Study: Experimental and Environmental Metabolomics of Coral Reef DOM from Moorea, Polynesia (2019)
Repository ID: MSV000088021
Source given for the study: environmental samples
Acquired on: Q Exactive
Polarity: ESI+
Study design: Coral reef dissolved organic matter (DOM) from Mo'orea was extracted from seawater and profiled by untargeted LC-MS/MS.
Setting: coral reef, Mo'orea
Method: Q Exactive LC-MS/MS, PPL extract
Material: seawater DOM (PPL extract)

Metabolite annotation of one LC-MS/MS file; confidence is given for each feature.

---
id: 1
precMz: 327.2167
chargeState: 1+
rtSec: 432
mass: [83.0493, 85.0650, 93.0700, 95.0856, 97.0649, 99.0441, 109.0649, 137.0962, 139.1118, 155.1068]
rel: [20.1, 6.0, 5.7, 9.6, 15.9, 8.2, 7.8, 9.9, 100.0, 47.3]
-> Ion formula C18H31O5+; adduct and structure open. (p = 0.93).
Peak formulas, by exact mass: m/z 83.0493 C5H7O+ | m/z 85.0650 C5H9O+ | m/z 93.0700 C7H9+ | m/z 95.0856 C7H11+ | m/z 97.0649 C6H9O+ | m/z 99.0441 C5H7O2+ | m/z 109.0649 C7H9O+ | m/z 137.0962 C9H13O+ | m/z 139.1118 C9H15O+ | m/z 155.1068 C9H15O2+

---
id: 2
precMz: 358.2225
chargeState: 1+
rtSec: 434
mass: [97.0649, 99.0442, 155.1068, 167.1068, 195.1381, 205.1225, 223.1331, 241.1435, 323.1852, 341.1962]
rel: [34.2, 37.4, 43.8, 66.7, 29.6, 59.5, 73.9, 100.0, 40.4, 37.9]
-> C18H32NO6+; most likely C18H28O6 as [M+NH4]+. No structure assigned. (p = 0.98).
Peak formulas, by exact mass: m/z 97.0649 C6H9O+ | m/z 99.0442 C5H7O2+ | m/z 155.1068 C9H15O2+ | m/z 167.1068 C10H15O2+ | m/z 195.1381 C12H19O2+ | m/z 223.1331 C13H19O3+ | m/z 241.1435 C13H21O4+ | m/z 323.1852 C18H27O5+ | m/z 341.1962 C18H29O6+

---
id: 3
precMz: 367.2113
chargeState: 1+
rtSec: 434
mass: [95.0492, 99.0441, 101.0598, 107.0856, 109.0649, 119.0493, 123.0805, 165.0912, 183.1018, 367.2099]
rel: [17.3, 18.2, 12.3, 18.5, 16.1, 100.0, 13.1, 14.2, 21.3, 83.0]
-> Ion formula C20H31O6+; adduct and structure open. (p = 0.99).
Peak formulas, by exact mass: m/z 95.0492 C6H7O+ | m/z 99.0441 C5H7O2+ | m/z 101.0598 C5H9O2+ | m/z 107.0856 C8H11+ | m/z 109.0649 C7H9O+ | m/z 119.0493 C8H7O+ | m/z 165.0912 C10H13O2+ | m/z 183.1018 C10H15O3+ | m/z 367.2099 C20H31O6+ precursor

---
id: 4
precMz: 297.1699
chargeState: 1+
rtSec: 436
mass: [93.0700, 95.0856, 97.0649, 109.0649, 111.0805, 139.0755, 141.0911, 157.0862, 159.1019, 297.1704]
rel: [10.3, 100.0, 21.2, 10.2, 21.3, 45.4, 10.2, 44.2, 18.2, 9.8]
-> Ion formula C16H25O5+; adduct and structure open. (p = 1.00).
Peak formulas, by exact mass: m/z 93.0700 C7H9+ | m/z 95.0856 C7H11+ | m/z 97.0649 C6H9O+ | m/z 109.0649 C7H9O+ | m/z 111.0805 C7H11O+ | m/z 139.0755 C8H11O2+ | m/z 141.0911 C8H13O2+ | m/z 157.0862 C8H13O3+ | m/z 159.1019 C8H15O3+ | m/z 297.1704 C16H25O5+ precursor

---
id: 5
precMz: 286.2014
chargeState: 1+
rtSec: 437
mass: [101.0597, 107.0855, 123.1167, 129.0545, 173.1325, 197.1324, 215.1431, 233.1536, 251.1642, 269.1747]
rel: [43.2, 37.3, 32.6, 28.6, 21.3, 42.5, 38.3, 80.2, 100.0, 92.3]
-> Ion formula C15H28NO4+; adduct and structure open. (p = 1.00).
Peak formulas, by exact mass: m/z 101.0597 C5H9O2+ | m/z 107.0855 C8H11+ | m/z 123.1167 C9H15+ | m/z 129.0545 C6H9O3+ | m/z 173.1325 C13H17+ | m/z 197.1324 C15H17+ | m/z 215.1431 C15H19O+ | m/z 233.1536 C15H21O2+ | m/z 251.1642 C15H23O3+ | m/z 269.1747 C15H25O4+

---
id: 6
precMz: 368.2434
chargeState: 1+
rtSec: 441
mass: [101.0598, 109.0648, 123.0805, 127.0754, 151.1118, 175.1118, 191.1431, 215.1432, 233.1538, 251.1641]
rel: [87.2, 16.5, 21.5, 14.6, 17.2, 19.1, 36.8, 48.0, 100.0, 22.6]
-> C20H34NO5+; most likely C20H30O5 as [M+NH4]+. No structure assigned. (p = 0.96).
Peak formulas, by exact mass: m/z 101.0598 C5H9O2+ | m/z 109.0648 C7H9O+ | m/z 127.0754 C7H11O2+ | m/z 151.1118 C10H15O+ | m/z 175.1118 C12H15O+ | m/z 191.1431 C13H19O+ | m/z 233.1538 C15H21O2+ | m/z 251.1641 C15H23O3+

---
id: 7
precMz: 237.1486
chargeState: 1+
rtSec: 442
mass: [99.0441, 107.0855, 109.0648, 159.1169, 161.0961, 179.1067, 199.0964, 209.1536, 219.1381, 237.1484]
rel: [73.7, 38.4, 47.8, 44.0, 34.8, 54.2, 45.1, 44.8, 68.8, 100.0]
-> Ion formula C14H21O3+; adduct and structure open. (p = 1.00).
Peak formulas, by exact mass: m/z 99.0441 C5H7O2+ | m/z 107.0855 C8H11+ | m/z 109.0648 C7H9O+ | m/z 159.1169 C12H15+ | m/z 161.0961 C11H13O+ | m/z 179.1067 C11H15O2+ | m/z 209.1536 C13H21O2+ | m/z 219.1381 C14H19O2+ | m/z 237.1484 C14H21O3+ precursor

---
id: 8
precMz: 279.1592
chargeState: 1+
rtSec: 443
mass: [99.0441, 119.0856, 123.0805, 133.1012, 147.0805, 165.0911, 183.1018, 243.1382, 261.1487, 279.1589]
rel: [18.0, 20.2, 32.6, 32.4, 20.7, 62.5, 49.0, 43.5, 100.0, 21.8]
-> Ion formula C16H23O4+; adduct and structure open. (p = 1.00).
Peak formulas, by exact mass: m/z 99.0441 C5H7O2+ | m/z 119.0856 C9H11+ | m/z 147.0805 C10H11O+ | m/z 165.0911 C10H13O2+ | m/z 183.1018 C10H15O3+ | m/z 243.1382 C16H19O2+ | m/z 261.1487 C16H21O3+ | m/z 279.1589 C16H23O4+ precursor

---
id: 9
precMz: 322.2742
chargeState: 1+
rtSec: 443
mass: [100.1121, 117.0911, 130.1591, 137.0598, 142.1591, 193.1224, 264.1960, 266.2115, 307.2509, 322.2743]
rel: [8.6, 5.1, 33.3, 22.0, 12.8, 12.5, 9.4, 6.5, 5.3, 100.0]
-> Ion formula C20H36NO2+; adduct and structure open. (p = 1.00).
Peak formulas, by exact mass: m/z 100.1121 C6H14N+ | m/z 117.0911 C6H13O2+ | m/z 130.1591 C8H20N+ | m/z 137.0598 C8H9O2+ | m/z 142.1591 C9H20N+ | m/z 193.1224 C12H17O2+ | m/z 264.1960 C16H26NO2+ | m/z 266.2115 C16H28NO2+ | m/z 307.2509 C19H33NO2+• | m/z 322.2743 C20H36NO2+ precursor

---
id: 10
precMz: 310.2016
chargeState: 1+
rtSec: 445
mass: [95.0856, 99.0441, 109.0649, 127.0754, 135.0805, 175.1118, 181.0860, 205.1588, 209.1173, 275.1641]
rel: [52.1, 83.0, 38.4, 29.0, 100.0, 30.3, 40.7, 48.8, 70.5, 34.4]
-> Ion formula C17H28NO4+; adduct and structure open. (p = 1.00).
Peak formulas, by exact mass: m/z 95.0856 C7H11+ | m/z 99.0441 C5H7O2+ | m/z 109.0649 C7H9O+ | m/z 127.0754 C7H11O2+ | m/z 175.1118 C12H15O+ | m/z 181.0860 C10H13O3+ | m/z 205.1588 C14H21O+ | m/z 209.1173 C12H17O3+ | m/z 275.1641 C17H23O3+

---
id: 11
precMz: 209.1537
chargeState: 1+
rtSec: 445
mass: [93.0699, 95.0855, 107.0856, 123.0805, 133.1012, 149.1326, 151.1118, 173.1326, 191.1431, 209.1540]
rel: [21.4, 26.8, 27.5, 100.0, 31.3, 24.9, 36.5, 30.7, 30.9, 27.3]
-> Ion formula C13H21O2+; adduct and structure open. (p = 1.00).
Peak formulas, by exact mass: m/z 93.0699 C7H9+ | m/z 95.0855 C7H11+ | m/z 107.0856 C8H11+ | m/z 149.1326 C11H17+ | m/z 151.1118 C10H15O+ | m/z 173.1326 C13H17+ | m/z 191.1431 C13H19O+ | m/z 209.1540 C13H21O2+ precursor

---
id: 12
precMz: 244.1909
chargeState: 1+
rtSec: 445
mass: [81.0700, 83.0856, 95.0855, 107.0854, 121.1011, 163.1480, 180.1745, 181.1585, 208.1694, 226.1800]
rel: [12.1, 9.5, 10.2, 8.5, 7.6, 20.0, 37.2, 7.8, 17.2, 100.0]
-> C13H26NO3+; most likely C13H25NO3 as [M+H]+. No structure assigned. (p = 0.99).
Chance of each structure for C13H25NO3 [M+H]+: 0.21 13-amino-13-oxotridecanoic acid, NC(=O)CCCCCCCCCCCC(=O)O (in silico) | 0.79 something else
Peak formulas, by exact mass: m/z 81.0700 C6H9+ | m/z 83.0856 C6H11+ | m/z 95.0855 C7H11+ | m/z 107.0854 C8H11+ | m/z 163.1480 C12H19+ | m/z 180.1745 C12H22N+ | m/z 181.1585 C12H21O+ | m/z 208.1694 C13H22NO+ | m/z 226.1800 C13H24NO2+

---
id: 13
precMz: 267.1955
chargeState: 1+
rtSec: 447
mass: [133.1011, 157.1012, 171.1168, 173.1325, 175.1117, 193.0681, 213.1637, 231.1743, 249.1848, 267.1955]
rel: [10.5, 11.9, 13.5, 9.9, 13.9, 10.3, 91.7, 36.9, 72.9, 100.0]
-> C16H27O3+; most likely C16H26O3 as [M+H]+. No structure assigned. (p = 0.95).
Peak formulas, by exact mass: m/z 171.1168 C13H15+ | m/z 173.1325 C13H17+ | m/z 213.1637 C16H21+ | m/z 231.1743 C16H23O+ | m/z 249.1848 C16H25O2+ | m/z 267.1955 C16H27O3+ precursor

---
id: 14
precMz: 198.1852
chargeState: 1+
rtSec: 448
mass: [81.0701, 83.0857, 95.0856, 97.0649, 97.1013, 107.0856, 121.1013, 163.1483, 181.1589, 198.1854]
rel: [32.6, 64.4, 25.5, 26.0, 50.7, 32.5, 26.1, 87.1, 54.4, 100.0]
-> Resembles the [M+H-H2O]+ spectrum of 3-hydroxylauric acid (CCCCCCCCCC(O)CC(=O)O, m/z 199.1693); the precursor differs by +HN -O. Ion formula C12H24NO+. Reads as O replaced by NH (such as acid to amide). The link is tentative.
Peak formulas, by exact mass: m/z 81.0701 C6H9+ | m/z 83.0857 C6H11+ | m/z 95.0856 C7H11+ | m/z 97.0649 C6H9O+ | m/z 97.1013 C7H13+ | m/z 107.0856 C8H11+ | m/z 163.1483 C12H19+ | m/z 181.1589 C12H21O+ | m/z 198.1854 C12H24NO+ precursor

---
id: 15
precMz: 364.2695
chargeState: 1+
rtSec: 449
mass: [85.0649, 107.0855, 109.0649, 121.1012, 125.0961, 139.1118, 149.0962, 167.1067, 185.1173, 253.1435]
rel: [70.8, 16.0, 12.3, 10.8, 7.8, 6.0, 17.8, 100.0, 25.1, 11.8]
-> C18H38NO6+; most likely C18H34O6 as [M+NH4]+. No structure assigned. (p = 0.98).
Peak formulas, by exact mass: m/z 85.0649 C5H9O+ | m/z 107.0855 C8H11+ | m/z 109.0649 C7H9O+ | m/z 125.0961 C8H13O+ | m/z 139.1118 C9H15O+ | m/z 167.1067 C10H15O2+ | m/z 185.1173 C10H17O3+

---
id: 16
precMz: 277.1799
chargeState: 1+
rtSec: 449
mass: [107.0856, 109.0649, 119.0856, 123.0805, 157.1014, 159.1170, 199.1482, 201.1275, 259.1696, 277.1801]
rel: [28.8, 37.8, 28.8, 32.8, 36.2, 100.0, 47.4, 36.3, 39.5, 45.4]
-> Ion formula C17H25O3+; adduct and structure open. (p = 1.00).
Peak formulas, by exact mass: m/z 107.0856 C8H11+ | m/z 109.0649 C7H9O+ | m/z 119.0856 C9H11+ | m/z 157.1014 C12H13+ | m/z 159.1170 C12H15+ | m/z 199.1482 C15H19+ | m/z 201.1275 C14H17O+ | m/z 259.1696 C17H23O2+ | m/z 277.1801 C17H25O3+ precursor

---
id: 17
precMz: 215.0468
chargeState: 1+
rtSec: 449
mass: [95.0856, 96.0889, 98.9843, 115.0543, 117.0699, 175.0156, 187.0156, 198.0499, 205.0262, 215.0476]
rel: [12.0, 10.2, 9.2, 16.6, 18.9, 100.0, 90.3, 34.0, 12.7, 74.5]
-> C9H12O4P+; most likely C9H11O4P as [M+H]+. No structure assigned. (p = 0.91).
Peak formulas, by exact mass: m/z 95.0856 C7H11+ | m/z 98.9843 H4O4P+ | m/z 115.0543 C9H7+ | m/z 117.0699 C9H9+ | m/z 175.0156 C6H8O4P+ | m/z 187.0156 C7H8O4P+ | m/z 215.0476 C9H12O4P+ precursor

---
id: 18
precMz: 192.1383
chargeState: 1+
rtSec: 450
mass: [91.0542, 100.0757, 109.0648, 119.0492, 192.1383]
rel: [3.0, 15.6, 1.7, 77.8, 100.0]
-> C12H17NO, seen as [M+H]+; assigned to DEET, CCN(CC)C(=O)c1cccc(C)c1. Class: Benzene and substituted derivatives. (p = 0.94).
Chance of each structure for C12H17NO [M+H]+: 0.94 DEET, CCN(CC)C(=O)c1cccc(C)c1 | 0.06 something else
Peak formulas, by exact mass: m/z 100.0757 C5H10NO+ (*C(=O)N(CC)CC) | m/z 119.0492 C8H7O+ (*C(=O)c1cccc(C)c1) | m/z 192.1383 C12H18NO+ precursor

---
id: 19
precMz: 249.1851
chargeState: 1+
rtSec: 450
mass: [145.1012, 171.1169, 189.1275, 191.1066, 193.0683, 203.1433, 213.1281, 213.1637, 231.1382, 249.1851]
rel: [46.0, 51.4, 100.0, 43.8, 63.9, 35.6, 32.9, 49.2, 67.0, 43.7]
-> Ion formula C16H25O2+; adduct and structure open. (p = 0.99).
Peak formulas, by exact mass: m/z 145.1012 C11H13+ | m/z 171.1169 C13H15+ | m/z 189.1275 C13H17O+ | m/z 191.1066 C12H15O2+ | m/z 203.1433 C14H19O+ | m/z 213.1637 C16H21+ | m/z 249.1851 C16H25O2+ precursor

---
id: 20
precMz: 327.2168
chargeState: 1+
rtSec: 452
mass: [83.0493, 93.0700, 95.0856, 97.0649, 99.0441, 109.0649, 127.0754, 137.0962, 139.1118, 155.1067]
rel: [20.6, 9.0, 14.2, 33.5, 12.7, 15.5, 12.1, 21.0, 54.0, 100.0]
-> Ion formula C18H31O5+; adduct and structure open. (p = 0.93).
Peak formulas, by exact mass: m/z 83.0493 C5H7O+ | m/z 93.0700 C7H9+ | m/z 95.0856 C7H11+ | m/z 97.0649 C6H9O+ | m/z 99.0441 C5H7O2+ | m/z 109.0649 C7H9O+ | m/z 127.0754 C7H11O2+ | m/z 137.0962 C9H13O+ | m/z 139.1118 C9H15O+ | m/z 155.1067 C9H15O2+

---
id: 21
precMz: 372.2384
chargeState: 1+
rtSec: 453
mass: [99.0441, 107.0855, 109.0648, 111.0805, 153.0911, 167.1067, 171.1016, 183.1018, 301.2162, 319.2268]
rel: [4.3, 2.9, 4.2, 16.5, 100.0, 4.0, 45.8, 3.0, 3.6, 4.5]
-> C19H34NO6+; most likely C19H30O6 as [M+NH4]+. No structure assigned. (p = 0.98).
Peak formulas, by exact mass: m/z 99.0441 C5H7O2+ | m/z 109.0648 C7H9O+ | m/z 111.0805 C7H11O+ | m/z 153.0911 C9H13O2+ | m/z 171.1016 C9H15O3+

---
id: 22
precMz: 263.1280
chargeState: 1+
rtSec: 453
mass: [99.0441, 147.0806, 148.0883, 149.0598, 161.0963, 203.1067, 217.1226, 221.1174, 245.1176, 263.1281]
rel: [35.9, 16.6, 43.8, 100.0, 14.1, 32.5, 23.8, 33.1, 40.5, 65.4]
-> Ion formula C15H19O4+; adduct and structure open. (p = 1.00).
Peak formulas, by exact mass: m/z 99.0441 C5H7O2+ | m/z 147.0806 C10H11O+ | m/z 148.0883 C10H12O+• | m/z 149.0598 C9H9O2+ | m/z 161.0963 C11H13O+ | m/z 203.1067 C13H15O2+ | m/z 217.1226 C14H17O2+ | m/z 221.1174 C13H17O3+ | m/z 245.1176 C15H17O3+ | m/z 263.1281 C15H19O4+ precursor

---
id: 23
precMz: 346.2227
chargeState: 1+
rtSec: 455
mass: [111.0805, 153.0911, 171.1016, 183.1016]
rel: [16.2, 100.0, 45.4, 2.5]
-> Ion formula C17H32NO6+; adduct and structure open. (p = 1.00).
Peak formulas, by exact mass: m/z 111.0805 C7H11O+ | m/z 153.0911 C9H13O2+ | m/z 171.1016 C9H15O3+

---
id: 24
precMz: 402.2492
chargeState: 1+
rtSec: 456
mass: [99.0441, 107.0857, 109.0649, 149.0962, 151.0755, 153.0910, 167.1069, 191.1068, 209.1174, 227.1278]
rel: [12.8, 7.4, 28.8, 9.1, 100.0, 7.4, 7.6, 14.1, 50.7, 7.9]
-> C20H36NO7+; most likely C20H32O7 as [M+NH4]+. No structure assigned. (p = 0.98).
Peak formulas, by exact mass: m/z 99.0441 C5H7O2+ | m/z 107.0857 C8H11+ | m/z 109.0649 C7H9O+ | m/z 151.0755 C9H11O2+ | m/z 153.0910 C9H13O2+ | m/z 167.1069 C10H15O2+ | m/z 191.1068 C12H15O2+ | m/z 209.1174 C12H17O3+ | m/z 227.1278 C12H19O4+

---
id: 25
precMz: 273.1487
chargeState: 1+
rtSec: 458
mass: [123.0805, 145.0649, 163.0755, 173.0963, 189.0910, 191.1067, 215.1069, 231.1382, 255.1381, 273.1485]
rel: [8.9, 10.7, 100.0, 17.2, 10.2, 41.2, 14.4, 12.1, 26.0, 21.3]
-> Ion formula C17H21O3+; adduct and structure open. (p = 1.00).
Peak formulas, by exact mass: m/z 145.0649 C10H9O+ | m/z 163.0755 C10H11O2+ | m/z 173.0963 C12H13O+ | m/z 189.0910 C12H13O2+ | m/z 191.1067 C12H15O2+ | m/z 215.1069 C14H15O2+ | m/z 231.1382 C15H19O2+ | m/z 255.1381 C17H19O2+ | m/z 273.1485 C17H21O3+ precursor

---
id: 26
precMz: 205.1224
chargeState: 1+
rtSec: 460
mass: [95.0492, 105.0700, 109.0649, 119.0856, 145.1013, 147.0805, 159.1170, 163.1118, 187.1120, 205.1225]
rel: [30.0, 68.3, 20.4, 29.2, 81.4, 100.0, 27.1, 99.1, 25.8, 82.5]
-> Ion formula C13H17O2+; adduct and structure open. (p = 1.00).
Peak formulas, by exact mass: m/z 95.0492 C6H7O+ | m/z 105.0700 C8H9+ | m/z 109.0649 C7H9O+ | m/z 119.0856 C9H11+ | m/z 145.1013 C11H13+ | m/z 147.0805 C10H11O+ | m/z 159.1170 C12H15+ | m/z 163.1118 C11H15O+ | m/z 187.1120 C13H15O+ | m/z 205.1225 C13H17O2+ precursor

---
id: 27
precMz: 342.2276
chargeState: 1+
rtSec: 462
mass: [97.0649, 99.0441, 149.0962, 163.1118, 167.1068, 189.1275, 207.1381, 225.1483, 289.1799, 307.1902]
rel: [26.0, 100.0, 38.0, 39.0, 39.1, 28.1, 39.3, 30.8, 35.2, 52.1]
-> Ion formula C18H32NO5+; adduct and structure open. (p = 0.99).
Peak formulas, by exact mass: m/z 97.0649 C6H9O+ | m/z 99.0441 C5H7O2+ | m/z 163.1118 C11H15O+ | m/z 167.1068 C10H15O2+ | m/z 207.1381 C13H19O2+ | m/z 225.1483 C13H21O3+ | m/z 289.1799 C18H25O3+ | m/z 307.1902 C18H27O4+

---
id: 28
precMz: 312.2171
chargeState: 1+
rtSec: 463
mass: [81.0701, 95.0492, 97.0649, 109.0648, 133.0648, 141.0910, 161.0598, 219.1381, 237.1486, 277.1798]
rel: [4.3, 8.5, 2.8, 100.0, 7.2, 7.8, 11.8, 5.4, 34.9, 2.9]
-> Ion formula C17H30NO4+; adduct and structure open. (p = 1.00).
Peak formulas, by exact mass: m/z 81.0701 C6H9+ | m/z 95.0492 C6H7O+ | m/z 109.0648 C7H9O+ | m/z 133.0648 C9H9O+ | m/z 141.0910 C8H13O2+ | m/z 161.0598 C10H9O2+ | m/z 219.1381 C14H19O2+ | m/z 237.1486 C14H21O3+

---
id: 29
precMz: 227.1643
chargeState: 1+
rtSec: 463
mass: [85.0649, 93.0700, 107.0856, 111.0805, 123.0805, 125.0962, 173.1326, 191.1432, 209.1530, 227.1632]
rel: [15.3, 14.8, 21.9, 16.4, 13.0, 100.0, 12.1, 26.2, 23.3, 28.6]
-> Ion formula C13H23O3+; adduct and structure open. (p = 1.00).
Peak formulas, by exact mass: m/z 85.0649 C5H9O+ | m/z 93.0700 C7H9+ | m/z 107.0856 C8H11+ | m/z 111.0805 C7H11O+ | m/z 125.0962 C8H13O+ | m/z 173.1326 C13H17+ | m/z 191.1432 C13H19O+ | m/z 209.1530 C13H21O2+ | m/z 227.1632 C13H23O3+ precursor

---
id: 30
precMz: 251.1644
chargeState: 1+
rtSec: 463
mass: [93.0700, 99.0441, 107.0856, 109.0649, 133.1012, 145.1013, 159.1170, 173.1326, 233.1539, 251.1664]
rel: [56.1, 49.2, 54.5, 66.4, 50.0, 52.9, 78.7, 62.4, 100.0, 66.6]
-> Unknown.
